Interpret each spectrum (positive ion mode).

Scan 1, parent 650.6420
95.0855 <23> C7H11+
97.1011 <12> C7H13+
109.1011 <15> C8H13+
123.1167 <6> C9H15+
254.2840 <9> C17H36N+
266.2841 <66> C18H36N+
284.2946 <100> C18H38NO+
302.3054 <6> C18H40NO2+
614.6231 <15> C42H80NO+ (loss of 2 H2O)
632.6331 <81> C42H82NO2+ (loss of H2O)
What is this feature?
Ion formula C42H84NO3+; adduct and structure open. Class: Sphingolipids. Eluted at 64.5 min.

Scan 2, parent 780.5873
93.0697 <16> C7H9+
95.0853 <17> C7H11+
119.0854 <22> C9H11+
121.1011 <17> C9H13+
129.0544 <18> C6H9O3+
203.1788 <22> C15H23+
322.3457 <31> C22H44N+
361.2727 <100> C23H37O3+
389.3044 <50> C25H41O3+
420.3228 <42> C22H47NO4P+
Best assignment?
Ion formula C45H83NO7P+; adduct and structure open. Class: Glycerophospholipids. Eluted at 60.6 min.

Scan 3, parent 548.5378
95.0855 <3>
97.1011 <4>
109.1011 <3>
135.1167 <3>
149.1323 <3>
247.2417 <10> C18H31+
264.2682 <7> C18H34N+
265.2522 <11> C18H33O+
282.2790 <31> C18H36NO+
284.2945 <100> C18H38NO+
Best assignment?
Ion formula C36H70NO2+; adduct and structure open. Class: Fatty Acyls. Eluted at 64.5 min.

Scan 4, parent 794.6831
252.2685 <13> C17H34N+
264.2685 <100> C18H34N+
265.2718 <15>
282.2789 <13> C18H36NO+
368.3885 <3>
616.6388 <3>
632.6337 <3>
What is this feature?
C48H92NO7+; most likely C48H93NO8 as [M+H-H2O]+. No structure assigned. Class: Sphingolipids. Eluted at 63.2 min.

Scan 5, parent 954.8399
95.0855 <79> C7H11+
109.1011 <58> C8H13+
119.0854 <36> C9H11+
121.1010 <33> C9H13+
315.2677 <35> C22H35O+
605.5493 <100> C39H73O4+
608.5684 <57>
609.5717 <54>
653.5467 <77> C43H73O4+
655.5655 <67> C43H75O4+
Best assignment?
Lipid: TG 58:5 (C61H108O6, [M+NH4]+). Eluted at 71.9 min.

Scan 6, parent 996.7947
91.0541 <100> C7H7+
93.0698 <71> C7H9+
95.0854 <72> C7H11+
105.0697 <58> C8H9+
107.0854 <35> C8H11+
109.1010 <38> C8H13+
117.0697 <62> C9H9+
119.0853 <52> C9H11+
121.1011 <49> C9H13+
131.0854 <65> C10H11+
Annotation?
Tentative composition C65H106NO6+. Eluted at 69.1 min.

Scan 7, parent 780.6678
95.0855 <2>
120.9660 <3>
164.0081 <2>
252.2683 <14> C17H34N+
264.2683 <100> C18H34N+
265.2718 <5>
282.2788 <12> C18H36NO+
354.3728 <3>
What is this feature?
C47H90NO7+; most likely C47H91NO8 as [M+H-H2O]+. No structure assigned. Class: Sphingolipids. Eluted at 62.2 min.

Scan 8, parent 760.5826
184.1097 <100> C6H19NO3P+
264.2715 <3>
436.4474 <4>
613.0316 <18>
662.5411 <11> C41H75O4P+•
725.9272 <6>
743.0542 <19>
What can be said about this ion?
Ion formula C42H83NO8P+; adduct and structure open. Class: Glycerophospholipids. Eluted at 61.1 min.

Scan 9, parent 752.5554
120.9660 <70>
164.0081 <100> C2H8NNaO4P+
307.2993 <42> C21H39O+
361.2729 <57> C23H37O3+
389.3047 <43> C25H41O3+
392.2921 <28>
441.2372 <28> C21H39NaO6P+
589.5547 <27>
611.5356 <26> C39H72NaO3+ (loss of C2H8NO4P)
709.5139 <67> C39H75NaO7P+ (loss of C2H5N)
Identity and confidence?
Ion formula C41H80NNaO7P+; adduct and structure open. Class: Glycerophospholipids. This ion alone may not settle the call. Eluted at 60.5 min.

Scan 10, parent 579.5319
95.0855 <50> C7H11+
97.1011 <22> C7H13+
109.1011 <36> C8H13+
111.1168 <10> C8H15+
123.1167 <21> C9H15+
137.1324 <10> C10H17+
151.1481 <4> C11H19+
239.2366 <14> C16H31O+
267.2679 <8> C18H35O+
579.5345 <100> C37H71O4+ (precursor)
What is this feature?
Ion formula C37H71O4+; adduct and structure open. Class: Glycerolipids. Eluted at 57.9 min.

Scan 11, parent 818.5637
120.9660 <40>
145.9975 <4>
164.0080 <67> C2H8NNaO4P+
184.0731 <9>
443.2530 <4>
491.2528 <6> C25H41NaO6P+
655.5656 <45>
677.5469 <100> C43H74NaO4+ (loss of C2H8NO4P)
695.5577 <4>
775.5231 <12> C43H77NaO8P+ (loss of C2H5N)
Best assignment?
Ion formula C45H82NNaO8P+; adduct and structure open. Class: Glycerophospholipids. Eluted at 58.1 min.

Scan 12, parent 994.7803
91.0541 <68> C7H7+
93.0698 <52> C7H9+
95.0854 <59> C7H11+
105.0698 <50> C8H9+
117.0697 <50> C9H9+
119.0853 <48> C9H11+
121.1010 <50> C9H13+
131.0852 <63> C10H11+
145.1008 <40> C11H13+
649.5181 <100> C43H69O4+
What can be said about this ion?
Lipid: TG 62:13 (C65H100O6, [M+NH4]+). Eluted at 69.2 min.

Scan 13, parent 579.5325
95.0854 <49> C7H11+
97.1010 <22> C7H13+
109.1010 <35> C8H13+
111.1167 <9> C8H15+
123.1166 <21> C9H15+
137.1321 <10> C10H17+
151.1478 <4> C11H19+
239.2365 <14> C16H31O+
267.2675 <8> C18H35O+
579.5338 <100> C37H71O4+ (precursor)
What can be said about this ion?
Ion formula C37H71O4+; adduct and structure open. Class: Glycerolipids. Eluted at 63.2 min.

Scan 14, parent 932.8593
95.0855 <26> C7H11+
97.1011 <14> C7H13+
109.1010 <20> C8H13+
265.2520 <20> C18H33O+
577.5182 <14> C37H69O4+
603.5341 <32> C39H71O4+
605.5491 <42> C39H73O4+
631.5649 <31> C41H75O4+
633.5809 <100> C41H77O4+
659.5963 <23> C43H79O4+
What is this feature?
[M+NH4]+ of TG 56:2, C59H110O6 (rule-based lipid annotation). Eluted at 72.9 min.

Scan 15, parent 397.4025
95.0854 <37> C7H11+
97.1011 <42> C7H13+
103.0753 <70> C5H11O2+
117.0909 <28> C6H13O2+
121.1011 <29> C9H13+
125.0959 <28> C8H13O+
135.1167 <35> C10H15+
139.1115 <32> C9H15O+
149.1323 <34> C11H17+
397.4037 <100> C26H53O2+ (precursor)
What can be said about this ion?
Tentative composition C26H53O2+. Class: Fatty Acyls. Eluted at 61.0 min.

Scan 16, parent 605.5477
95.0854 <52> C7H11+
97.1011 <29> C7H13+
109.1010 <39> C8H13+
111.1167 <16> C8H15+
121.1010 <19> C9H13+
123.1166 <20> C9H15+
135.1166 <19> C10H15+
149.1322 <10> C11H17+
265.2521 <17> C18H33O+
605.5483 <100> C39H73O4+ (precursor)
Annotation?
Ion formula C39H73O4+; adduct and structure open. Class: Glycerolipids. Eluted at 59.3 min.

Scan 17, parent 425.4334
95.0854 <43> C7H11+
97.1010 <56> C7H13+
103.0752 <75> C5H11O2+
109.1010 <33> C8H13+
117.0908 <38> C6H13O2+
125.0958 <35> C8H13O+
135.1165 <43> C10H15+
139.1114 <41> C9H15O+
149.1321 <42> C11H17+
425.4343 <100> C28H57O2+ (precursor)
Which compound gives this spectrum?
Ion formula C28H57O2+; adduct and structure open. Eluted at 63.7 min.

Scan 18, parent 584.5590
199.1688 <36> C12H23O2+
206.0728 <17>
213.1845 <32> C13H25O2+
227.1998 <22> C14H27O2+
283.2628 <92> C18H35O2+
311.2941 <100> C20H39O2+
409.4033 <23> C27H53O2+ (loss of C9H21NO2)
423.4187 <29> C28H55O2+ (loss of C8H19NO2)
502.4160 <35>
568.4636 <35>
What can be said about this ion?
C36H74NO4+; most likely C36H70O4 as [M+NH4]+. No structure assigned. Eluted at 66.6 min.

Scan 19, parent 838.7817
95.0854 <18> C7H11+
97.1010 <6> C7H13+
109.1010 <13> C8H13+
123.1165 <7> C9H15+
184.0729 <47>
239.2368 <9> C16H31O+
537.4871 <13> C34H65O4+
551.5025 <51> C35H67O4+
565.5175 <100> C36H69O4+
579.5364 <10> C37H71O4+
What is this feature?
[M+NH4]+ of TG 49:0, C52H100O6 (rule-based lipid annotation). Eluted at 71.8 min.

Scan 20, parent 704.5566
95.0854 <10> C7H11+
97.1010 <4>
109.1009 <7> C8H13+
123.1165 <4> C9H15+
184.0728 <3>
239.2364 <3>
257.2468 <10> C16H33O2+
294.3147 <21> C20H40N+
313.2729 <100> C19H37O3+
392.2917 <14> C20H43NO4P+
What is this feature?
[M+H]+ of PE O-34:1, C39H78NO7P. Eluted at 60.5 min.

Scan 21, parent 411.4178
95.0855 <42> C7H11+
97.1011 <55> C7H13+
103.0753 <95> C5H11O2+
121.1010 <38> C9H13+
125.0959 <34> C8H13O+
135.1166 <40> C10H15+
139.1114 <36> C9H15O+
149.1324 <40> C11H17+
153.1272 <33> C10H17O+
411.4191 <100> C27H55O2+ (precursor)
Which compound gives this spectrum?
C27H55O2+; most likely C27H54O2 as [M+H]+. No structure assigned. Class: Fatty Acyls. Eluted at 62.5 min.
Possible structures for C27H54O2 [M+H]+ (probability): Methyl hexacosanoate, CCCCCCCCCCCCCCCCCCCCCCCCCC(=O)OC 33% | 3-methylbutyl docosanoate, CCCCCCCCCCCCCCCCCCCCCC(=O)OCCC(C)C 3% | not listed 64%

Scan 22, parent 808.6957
120.9660 <4>
164.0081 <6>
184.0730 <10> C9H12O4+•
252.2682 <12> C17H34N+
264.2682 <100> C18H34N+
278.2840 <10> C19H36N+
282.2788 <11> C18H36NO+
630.6544 <4> C43H84NO+ (loss of C6H10O6)
646.6494 <4>
765.5757 <4>
Annotation?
C49H94NO7+; most likely C49H95NO8 as [M+H-H2O]+. No structure assigned. Eluted at 64.3 min.

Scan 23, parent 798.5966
93.0698 <5> C7H9+
95.0853 <11> C7H11+
109.1012 <6> C8H13+
121.1008 <5> C9H13+
135.1166 <5> C10H15+
164.0079 <6>
184.0729 <100> C5H15NO4P+
360.3246 <5> C24H42NO+
657.5812 <86> C43H77O4+ (loss of C2H8NO4P)
755.4980 <5>
Which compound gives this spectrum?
Ion formula C45H85NO8P+; adduct and structure open. Class: Glycerophospholipids. Eluted at 60.0 min.

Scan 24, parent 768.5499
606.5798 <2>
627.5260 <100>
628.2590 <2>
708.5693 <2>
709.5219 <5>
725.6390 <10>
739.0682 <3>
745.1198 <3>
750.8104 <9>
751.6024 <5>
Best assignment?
Ion formula C43H79NO8P+; adduct and structure open. Class: Glycerophospholipids. Eluted at 76.6 min.

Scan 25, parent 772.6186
95.0855 <14> C7H11+
184.0727 <93> C5H15NO4P+
339.2877 <13> C21H39O3+
367.3193 <24> C23H43O3+
381.3353 <44> C24H45O3+
383.3511 <100> C24H47O3+
390.2773 <13>
395.3514 <27> C25H47O3+
409.3667 <26> C26H49O3+
674.5178 <17>
Which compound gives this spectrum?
[M+H]+ of PC O-36:2, C44H86NO7P (rule-based lipid annotation). Sum composition; the individual chains are not resolved. Eluted at 63.6 min.

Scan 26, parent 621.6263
265.2715 <4>
282.2787 <8> C18H36NO+
299.3053 <3>
309.3259 <24> C20H41N2+
310.3100 <100> C20H40NO+
327.3365 <31> C20H43N2O+
337.3571 <24> C22H45N2+
338.3409 <100> C22H44NO+
355.3675 <31> C22H47N2O+
366.3723 <8> C24H48NO+
Identity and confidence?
C40H81N2O2+; most likely C40H80N2O2 as [M+H]+. No structure assigned. Eluted at 64.8 min.
Possible structures for C40H80N2O2 [M+H]+ (probability): CCCCCCCCCCCCCCCCCCCC(=O)NCCNC(=O)CCCCCCCCCCCCCCCCC (in silico) 21% | not listed 79%

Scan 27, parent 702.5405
95.0854 <8> C7H11+
109.1011 <6> C8H13+
121.1010 <7> C9H13+
135.1166 <7> C10H15+
266.2839 <8> C18H36N+
311.2574 <34> C19H35O3+
313.2731 <54> C19H37O3+
339.2889 <100> C21H39O3+
364.2604 <16> C18H39NO4P+
390.2761 <8> C20H41NO4P+
Which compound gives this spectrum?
C39H77NO7P+; most likely C39H76NO7P as [M+H]+. No structure assigned. Class: Glycerophospholipids. Eluted at 58.1 min.

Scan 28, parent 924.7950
95.0854 <76> C7H11+
109.1010 <48> C8H13+
121.1010 <48> C9H13+
203.1789 <50> C15H23+
265.2521 <43> C18H33O+
339.2887 <73> C21H39O3+
577.5184 <68> C37H69O4+
603.5341 <100> C39H71O4+
625.5180 <78> C41H69O4+
651.5328 <45> C43H71O4+
Annotation?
[M+NH4]+ of TG 56:6, C59H102O6 (rule-based lipid annotation). Eluted at 70.6 min.

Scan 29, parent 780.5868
91.0541 <3>
93.0696 <5> C7H9+
95.0854 <5> C7H11+
107.0850 <3>
119.0851 <3>
121.1007 <7> C9H13+
135.1165 <4> C10H15+
294.3151 <13> C20H40N+
389.3041 <100> C25H41O3+
392.2914 <21> C20H43NO4P+
Annotation?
Ion formula C45H83NO7P+; adduct and structure open. Class: Glycerophospholipids. Eluted at 59.6 min.

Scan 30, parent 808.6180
93.0698 <6> C7H9+
95.0854 <9> C7H11+
107.0853 <5> C8H11+
121.1010 <8> C9H13+
184.0729 <48> C5H15NO4P+
262.2525 <38> C18H32N+
264.2681 <12> C18H34N+
294.3148 <13> C20H40N+
392.2916 <21> C20H43NO4P+
417.3355 <100> C27H45O3+
Identity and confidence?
Ion formula C47H87NO7P+; adduct and structure open. Class: Glycerophospholipids. Eluted at 61.5 min.

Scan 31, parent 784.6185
95.0854 <7> C7H11+
146.9814 <11>
184.0728 <53> C5H15NO4P+
264.2681 <7> C18H34N+
265.2711 <10>
266.2743 <6>
292.2992 <13> C20H38N+
367.3200 <17> C23H43O3+
390.2756 <16> C20H41NO4P+
395.3512 <100> C25H47O3+
Best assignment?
C45H87NO7P+; most likely C45H86NO7P as [M+H]+. No structure assigned. Class: Glycerophospholipids. Eluted at 62.3 min.

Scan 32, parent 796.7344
95.0853 <16> C7H11+
97.1008 <4> C7H13+
109.1010 <9> C8H13+
123.1163 <6> C9H15+
137.1322 <4> C10H17+
211.2050 <7> C14H27O+
239.2364 <13> C16H31O+
264.2688 <7> C18H34N+
523.4707 <100> C33H63O4+
551.5018 <48> C35H67O4+
Best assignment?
Lipid: TG 46:0 (C49H94O6, [M+NH4]+). Only the total of carbons and double bonds is known. Eluted at 70.6 min.

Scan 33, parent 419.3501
95.0853 <13> C7H11+
97.1009 <6> C7H13+
107.0490 <100> C7H7O+
109.1010 <8> C8H13+
121.0652 <4> C8H9O+
121.1007 <6> C9H13+
123.1168 <6> C9H15+
135.1162 <6> C10H15+
149.0231 <18>
401.3755 <7>
What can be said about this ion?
Ion formula C27H47O3+; adduct and structure open. Eluted at 62.0 min.

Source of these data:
Source: Mus musculus
Instrument: LTQ Orbitrap Velos
Preparation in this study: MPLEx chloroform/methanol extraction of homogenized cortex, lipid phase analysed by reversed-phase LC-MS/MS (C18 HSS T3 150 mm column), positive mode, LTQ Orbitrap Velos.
Time: 2 days
Material: brain cortex
Method: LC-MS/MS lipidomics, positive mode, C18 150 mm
Strain: C57BL/6J
Extract: MPLEx chloroform/methanol, lipid phase
Treatment: mock (PBS)
Data set: Mouse cortex lipidome response to West Nile Virus
Repository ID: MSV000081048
